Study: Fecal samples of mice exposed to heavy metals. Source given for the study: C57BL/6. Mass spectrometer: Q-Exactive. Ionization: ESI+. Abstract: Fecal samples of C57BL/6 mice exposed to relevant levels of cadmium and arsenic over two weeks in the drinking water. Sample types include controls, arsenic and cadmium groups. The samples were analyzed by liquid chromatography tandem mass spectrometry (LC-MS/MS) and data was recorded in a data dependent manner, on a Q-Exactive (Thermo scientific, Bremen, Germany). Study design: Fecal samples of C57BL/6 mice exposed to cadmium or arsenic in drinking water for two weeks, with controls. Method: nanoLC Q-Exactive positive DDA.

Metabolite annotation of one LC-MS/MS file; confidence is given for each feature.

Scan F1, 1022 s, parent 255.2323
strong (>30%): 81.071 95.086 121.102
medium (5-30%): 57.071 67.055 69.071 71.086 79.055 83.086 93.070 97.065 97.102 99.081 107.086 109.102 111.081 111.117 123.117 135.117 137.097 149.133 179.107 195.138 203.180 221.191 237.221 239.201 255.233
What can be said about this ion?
The ion is C16H31O2+.
Peak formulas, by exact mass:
  m/z 57.071 C4H9+
  m/z 67.055 C5H7+
  m/z 69.071 C5H9+
  m/z 71.086 C5H11+
  m/z 79.055 C6H7+
  m/z 81.071 C6H9+
  m/z 83.086 C6H11+
  m/z 93.070 C7H9+
  m/z 95.086 C7H11+
  m/z 97.065 C6H9O+
  m/z 97.102 C7H13+
  m/z 99.081 C6H11O+
  m/z 107.086 C8H11+
  m/z 109.102 C8H13+
  m/z 111.081 C7H11O+
  m/z 111.117 C8H15+
  m/z 121.102 C9H13+
  m/z 123.117 C9H15+
  m/z 135.117 C10H15+
  m/z 137.097 C9H13O+
  m/z 203.180 C15H23+ loss of CH8O2
  m/z 221.191 C15H25O+ loss of CH6O
  m/z 237.221 C16H29O+ loss of H2O
  m/z 239.201 C15H27O2+ loss of CH4
  m/z 255.233 precursor

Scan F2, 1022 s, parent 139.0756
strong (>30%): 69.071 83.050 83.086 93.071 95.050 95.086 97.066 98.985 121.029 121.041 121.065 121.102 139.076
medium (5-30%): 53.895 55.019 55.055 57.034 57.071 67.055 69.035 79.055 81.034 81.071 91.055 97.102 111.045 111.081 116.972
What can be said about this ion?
C8H11O2+; most likely C8H10O2 as [M+H]+. No structure assigned.
Ranked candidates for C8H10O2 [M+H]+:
  4-Hydroxyphenylethanol, OCCc1ccc(O)cc1: 0.22
  4-[(1S)-1-hydroxyethyl]phenol, CC(O)c1ccc(O)cc1: 0.08
  OCC(O)c1ccccc1: 0.04
  Anisyl alcohol, COc1ccc(CO)cc1: 0.04
  none of these: 0.62
Peak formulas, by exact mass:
  m/z 55.019 C3H3O+ loss of C5H8O
  m/z 55.055 C4H7+ loss of C4H4O2
  m/z 57.034 C3H5O+ loss of C5H6O
  m/z 57.071 C4H9+ loss of C4H2O2
  m/z 67.055 C5H7+ loss of C3H4O2
  m/z 69.035 C4H5O+ loss of C4H6O
  m/z 69.071 C5H9+ loss of C3H2O2
  m/z 79.055 C6H7+ loss of C2H4O2
  m/z 81.034 C5H5O+ loss of C3H6O
  m/z 81.071 C6H9+ loss of C2H2O2
  m/z 83.050 C5H7O+ loss of C3H4O
  m/z 83.086 C6H11+ loss of C2O2
  m/z 91.055 C7H7+ loss of CH4O2
  m/z 93.071 C7H9+ loss of CH2O2
  m/z 95.050 C6H7O+ loss of C2H4O
  m/z 95.086 C7H11+ loss of CO2
  m/z 97.066 C6H9O+ loss of C2H2O
  m/z 111.045 C6H7O2+ loss of C2H4
  m/z 111.081 C7H11O+ loss of CO
  m/z 121.065 C8H9O+ loss of H2O
  m/z 139.076 precursor

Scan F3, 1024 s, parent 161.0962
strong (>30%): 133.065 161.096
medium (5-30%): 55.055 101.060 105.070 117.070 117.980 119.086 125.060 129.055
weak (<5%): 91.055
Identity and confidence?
The ion is C11H13O+.
Ranked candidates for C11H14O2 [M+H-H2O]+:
  3-(4-ethylphenyl)propanoic Acid, CCc1ccc(CCC(=O)O)cc1: 0.11
  Ethyl 3-phenylpropionate, CCOC(=O)CCc1ccccc1: 0.04
  none of these: 0.85
Peak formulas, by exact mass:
  m/z 55.055 C4H7+
  m/z 91.055 C7H7+ loss of C4H6O
  m/z 105.070 C8H9+ loss of C3H4O
  m/z 117.070 C9H9+ loss of C2H4O
  m/z 119.086 C9H11+ loss of C2H2O
  m/z 133.065 C9H9O+ loss of C2H4
  m/z 161.096 precursor

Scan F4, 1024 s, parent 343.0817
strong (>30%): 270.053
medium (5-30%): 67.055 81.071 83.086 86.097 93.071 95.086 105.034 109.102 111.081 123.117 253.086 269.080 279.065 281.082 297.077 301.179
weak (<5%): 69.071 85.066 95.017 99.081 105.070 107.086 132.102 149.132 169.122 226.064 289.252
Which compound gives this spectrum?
C18H15O7+; most likely C18H14O7 as [M+H]+. No structure assigned.
Peak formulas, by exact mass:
  m/z 67.055 C5H7+
  m/z 81.071 C6H9+
  m/z 93.071 C7H9+
  m/z 105.034 C7H5O+
  m/z 253.086 C16H13O3+ loss of C2H2O4
  m/z 270.053 C15H10O5+•
  m/z 279.065 C17H11O4+ loss of CH2O2 + H2O
  m/z 281.082 C17H13O4+ loss of CH2O3
  m/z 297.077 C17H13O5+ loss of CH2O2

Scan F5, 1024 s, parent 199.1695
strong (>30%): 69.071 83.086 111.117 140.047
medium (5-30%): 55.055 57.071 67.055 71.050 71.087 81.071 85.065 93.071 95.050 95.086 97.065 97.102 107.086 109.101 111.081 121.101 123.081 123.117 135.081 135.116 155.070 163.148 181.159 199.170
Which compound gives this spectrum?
The ion is C12H23O2+.
Peak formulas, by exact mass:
  m/z 55.055 C4H7+
  m/z 57.071 C4H9+
  m/z 67.055 C5H7+
  m/z 69.071 C5H9+
  m/z 71.050 C4H7O+
  m/z 71.087 C5H11+
  m/z 81.071 C6H9+
  m/z 83.086 C6H11+
  m/z 85.065 C5H9O+
  m/z 93.071 C7H9+
  m/z 95.050 C6H7O+
  m/z 95.086 C7H11+
  m/z 97.065 C6H9O+
  m/z 97.102 C7H13+
  m/z 107.086 C8H11+ loss of C4H12O2
  m/z 109.101 C8H13+ loss of C4H10O2
  m/z 111.081 C7H11O+ loss of C5H12O
  m/z 111.117 C8H15+ loss of C4H8O2
  m/z 121.101 C9H13+ loss of C3H10O2
  m/z 123.117 C9H15+ loss of C3H8O2
  m/z 135.116 C10H15+ loss of C2H8O2
  m/z 163.148 C12H19+ loss of 2 H2O
  m/z 181.159 C12H21O+ loss of H2O
  m/z 199.170 precursor

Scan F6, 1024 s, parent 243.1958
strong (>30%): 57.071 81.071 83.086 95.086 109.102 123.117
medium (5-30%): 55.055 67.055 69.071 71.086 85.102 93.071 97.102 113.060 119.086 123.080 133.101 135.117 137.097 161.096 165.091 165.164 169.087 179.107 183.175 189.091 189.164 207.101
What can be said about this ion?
The ion is C14H27O3+.
Ranked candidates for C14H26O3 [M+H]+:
  [(Z)-12-hydroxydodec-9-enyl] acetate, CC(=O)OCCCCCCCCC=CCCO: 0.15
  none of these: 0.85
Peak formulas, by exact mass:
  m/z 55.055 C4H7+
  m/z 57.071 C4H9+
  m/z 67.055 C5H7+
  m/z 69.071 C5H9+
  m/z 71.086 C5H11+
  m/z 81.071 C6H9+
  m/z 83.086 C6H11+
  m/z 85.102 C6H13+
  m/z 93.071 C7H9+
  m/z 95.086 C7H11+
  m/z 97.102 C7H13+
  m/z 109.102 C8H13+
  m/z 113.060 C6H9O2+
  m/z 119.086 C9H11+
  m/z 123.080 C8H11O+
  m/z 123.117 C9H15+
  m/z 165.164 C12H21+ loss of C2H6O3
  m/z 183.175 C12H23O+ loss of C2H4O2
  m/z 189.164 C14H21+ loss of 3 H2O

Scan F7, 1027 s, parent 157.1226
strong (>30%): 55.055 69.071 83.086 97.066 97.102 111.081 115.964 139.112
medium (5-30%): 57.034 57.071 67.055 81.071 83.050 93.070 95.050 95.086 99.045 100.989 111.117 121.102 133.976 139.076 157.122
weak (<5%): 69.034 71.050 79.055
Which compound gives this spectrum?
C9H17O2+; most likely C9H16O2 as [M+H]+. No structure assigned.
Ranked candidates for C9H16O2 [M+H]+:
  Hept-trans-2-en-1-yl acetate, CCCCC=CCOC(C)=O: 0.04
  hex-2-en-1-yl propanoate, CCCC=CCOC(=O)CC: 0.04
  Delta-nonalactone, CCCCC1CCCC(=O)O1: 0.04
  Allyl hexanoate, C=CCOC(=O)CCCCC: 0.03
  none of these: 0.85
Peak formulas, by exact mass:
  m/z 55.055 C4H7+
  m/z 57.034 C3H5O+
  m/z 57.071 C4H9+
  m/z 67.055 C5H7+ loss of C4H10O2
  m/z 69.034 C4H5O+ loss of C5H12O
  m/z 69.071 C5H9+ loss of C4H8O2
  m/z 71.050 C4H7O+ loss of C5H10O
  m/z 79.055 C6H7+ loss of C3H10O2
  m/z 81.071 C6H9+ loss of C3H8O2
  m/z 83.050 C5H7O+ loss of C4H10O
  m/z 83.086 C6H11+ loss of C3H6O2
  m/z 93.070 C7H9+ loss of C2H8O2
  m/z 95.050 C6H7O+ loss of C3H10O
  m/z 95.086 C7H11+ loss of C2H6O2
  m/z 97.066 C6H9O+ loss of C3H8O
  m/z 97.102 C7H13+ loss of C2H4O2
  m/z 99.045 C5H7O2+ loss of C4H10
  m/z 111.081 C7H11O+ loss of C2H6O
  m/z 111.117 C8H15+ loss of CH2O2
  m/z 121.102 C9H13+ loss of 2 H2O
  m/z 139.112 C9H15O+ loss of H2O
  m/z 157.122 precursor

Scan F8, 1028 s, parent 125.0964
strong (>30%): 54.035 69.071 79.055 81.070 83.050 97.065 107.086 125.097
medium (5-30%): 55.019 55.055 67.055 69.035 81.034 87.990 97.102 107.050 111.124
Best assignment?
The ion is C8H13O+.
Peak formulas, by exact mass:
  m/z 55.019 C3H3O+ loss of C5H10
  m/z 55.055 C4H7+ loss of C4H6O
  m/z 67.055 C5H7+ loss of C3H6O
  m/z 69.035 C4H5O+ loss of C4H8
  m/z 69.071 C5H9+ loss of C3H4O
  m/z 79.055 C6H7+ loss of C2H6O
  m/z 81.034 C5H5O+ loss of C3H8
  m/z 81.070 C6H9+ loss of C2H4O
  m/z 83.050 C5H7O+ loss of C3H6
  m/z 97.065 C6H9O+ loss of C2H4
  m/z 97.102 C7H13+ loss of CO
  m/z 107.086 C8H11+ loss of H2O
  m/z 125.097 precursor

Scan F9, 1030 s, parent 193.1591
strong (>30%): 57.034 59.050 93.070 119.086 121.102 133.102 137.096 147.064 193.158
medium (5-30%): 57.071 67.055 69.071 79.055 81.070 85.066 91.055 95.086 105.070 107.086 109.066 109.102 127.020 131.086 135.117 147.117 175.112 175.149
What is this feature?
The ion is C13H21O+.
Ranked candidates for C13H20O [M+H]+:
  1-(2,4-dimethylcyclohex-3-en-1-yl)pent-1-en-3-one, CCC(=O)C=CC1CCC(C)=CC1C: 0.13
  1-(2,6,6-trimethylcyclohexa-1,3-dien-1-yl)butan-2-one, CCC(=O)CC1=C(C)C=CCC1(C)C: 0.06
  none of these: 0.81
Peak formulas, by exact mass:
  m/z 57.034 C3H5O+
  m/z 57.071 C4H9+
  m/z 59.050 C3H7O+
  m/z 67.055 C5H7+
  m/z 69.071 C5H9+
  m/z 79.055 C6H7+
  m/z 81.070 C6H9+
  m/z 85.066 C5H9O+
  m/z 91.055 C7H7+
  m/z 93.070 C7H9+
  m/z 95.086 C7H11+ loss of C6H10O
  m/z 105.070 C8H9+ loss of C5H12O
  m/z 107.086 C8H11+ loss of C5H10O
  m/z 109.066 C7H9O+ loss of C6H12
  m/z 109.102 C8H13+ loss of C5H8O
  m/z 119.086 C9H11+ loss of C4H10O
  m/z 121.102 C9H13+ loss of C4H8O
  m/z 131.086 C10H11+ loss of C3H10O
  m/z 133.102 C10H13+ loss of C3H8O
  m/z 135.117 C10H15+ loss of C3H6O
  m/z 137.096 C9H13O+ loss of C4H8
  m/z 147.117 C11H15+ loss of C2H6O
  m/z 175.149 C13H19+ loss of H2O
  m/z 193.158 precursor

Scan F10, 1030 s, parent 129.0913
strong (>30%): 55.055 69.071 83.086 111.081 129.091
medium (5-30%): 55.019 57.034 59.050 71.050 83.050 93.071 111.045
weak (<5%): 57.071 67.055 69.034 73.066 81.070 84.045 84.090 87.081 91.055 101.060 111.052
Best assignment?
C7H13O2+; most likely C7H12O2 as [M+H]+. No structure assigned.
Peak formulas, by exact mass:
  m/z 55.019 C3H3O+ loss of C4H10O
  m/z 55.055 C4H7+ loss of C3H6O2
  m/z 57.034 C3H5O+ loss of C4H8O
  m/z 59.050 C3H7O+ loss of C4H6O
  m/z 69.071 C5H9+ loss of C2H4O2
  m/z 71.050 C4H7O+ loss of C3H6O
  m/z 83.050 C5H7O+ loss of C2H6O
  m/z 83.086 C6H11+ loss of CH2O2
  m/z 93.071 C7H9+ loss of 2 H2O
  m/z 111.081 C7H11O+ loss of H2O
  m/z 129.091 precursor

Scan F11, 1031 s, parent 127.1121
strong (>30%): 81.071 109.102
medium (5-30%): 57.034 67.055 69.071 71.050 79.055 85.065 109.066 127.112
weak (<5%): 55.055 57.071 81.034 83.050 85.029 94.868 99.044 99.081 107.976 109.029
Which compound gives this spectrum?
The ion is C8H15O+.
Peak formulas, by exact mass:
  m/z 57.034 C3H5O+ loss of C5H10
  m/z 57.071 C4H9+ loss of C4H6O
  m/z 67.055 C5H7+ loss of C3H8O
  m/z 69.071 C5H9+ loss of C3H6O
  m/z 71.050 C4H7O+ loss of C4H8
  m/z 79.055 C6H7+ loss of C2H8O
  m/z 81.071 C6H9+ loss of C2H6O
  m/z 85.065 C5H9O+ loss of C3H6
  m/z 99.081 C6H11O+ loss of C2H4
  m/z 109.102 C8H13+ loss of H2O
  m/z 127.112 precursor

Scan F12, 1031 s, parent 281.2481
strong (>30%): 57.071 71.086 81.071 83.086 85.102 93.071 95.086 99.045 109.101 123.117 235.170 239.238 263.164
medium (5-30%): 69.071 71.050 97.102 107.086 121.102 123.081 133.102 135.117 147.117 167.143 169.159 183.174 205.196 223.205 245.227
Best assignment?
The ion is C18H33O2+.
Peak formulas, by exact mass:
  m/z 57.071 C4H9+
  m/z 69.071 C5H9+
  m/z 71.050 C4H7O+
  m/z 71.086 C5H11+
  m/z 81.071 C6H9+
  m/z 83.086 C6H11+
  m/z 85.102 C6H13+
  m/z 93.071 C7H9+
  m/z 95.086 C7H11+
  m/z 97.102 C7H13+
  m/z 99.045 C5H7O2+
  m/z 107.086 C8H11+
  m/z 109.101 C8H13+
  m/z 121.102 C9H13+
  m/z 123.081 C8H11O+
  m/z 123.117 C9H15+
  m/z 133.102 C10H13+
  m/z 135.117 C10H15+
  m/z 147.117 C11H15+
  m/z 167.143 C11H19O+
  m/z 169.159 C11H21O+
  m/z 183.174 C12H23O+ loss of C6H10O
  m/z 205.196 C15H25+ loss of C3H8O2
  m/z 223.205 C15H27O+ loss of C3H6O
  m/z 239.238 C16H31O+ loss of C2H2O
  m/z 245.227 C18H29+ loss of 2 H2O
